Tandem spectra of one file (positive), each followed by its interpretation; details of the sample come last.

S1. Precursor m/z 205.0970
above 25% of base peak: 188.0698 [C11H10NO2+ loss of NH3] / 205.0962 [C11H13N2O2+ (precursor)]
below 25%: 123.0852 / 132.0816 / 144.0805 [C10H10N+ loss of CH3NO2] / 146.0592 [C9H8NO+ loss of C2H5NO] / 159.0920 [C10H11N2+ loss of CH2O2] / 160.0779 / 189.0721
Interpretation: The ion is C11H13N2O2+. Class: Indoles and derivatives. tR 1.4 min.

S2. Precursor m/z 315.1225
above 25% of base peak: 149.0584 [C9H9O2+]
below 25%: 105.0335 [C7H5O+] / 150.0582 / 161.0926 / 183.0287 [C8H7O5+] / 221.0804 [C12H13O4+ loss of C6H6O] / 237.1475 / 241.1965 / 249.1533 / 278.1440 / 285.2782 / 289.1689 / 307.0848 / 313.1718 / 313.1989 / 315.1190 [C18H19O5+ (precursor)]
Interpretation: C18H19O5+; most likely C18H18O5 as [M+H]+. No structure assigned. tR 1.5 min.
Possible structures for C18H18O5 [M+H]+ (probability): 0.38 Diethylene glycol dibenzoate, O=C(OCCOCCOC(=O)c1ccccc1)c1ccccc1 | 0.62 none of these

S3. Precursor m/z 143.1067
above 25% of base peak: 125.0954 [C8H13O+ loss of H2O] / 143.1069 [C8H15O2+ (precursor)]
below 25%: 83.0848 [C6H11+ loss of C2H4O2] / 85.0634 [C5H9O+ loss of C3H6O] / 97.1002 [C7H13+ loss of CH2O2] / 97.9693 / 107.0824 / 113.0593 [C6H9O2+ loss of C2H6] / 120.0276 / 126.8951
Interpretation: C8H15O2+; most likely C8H14O2 as [M+H]+. No structure assigned. tR 1.5 min.

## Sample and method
Organism: Homo sapiens
Acquired on: maXis
Preparation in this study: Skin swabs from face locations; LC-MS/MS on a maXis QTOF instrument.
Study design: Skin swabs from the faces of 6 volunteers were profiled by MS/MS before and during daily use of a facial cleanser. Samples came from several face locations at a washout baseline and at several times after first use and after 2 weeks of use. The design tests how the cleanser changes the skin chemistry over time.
Treatment: Colgate facial cleanser
Material: facial skin swab
Time: day 1, 4 hours after first use
Data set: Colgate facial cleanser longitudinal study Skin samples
Keywords: Facial cleanser, skin, temporal
MassIVE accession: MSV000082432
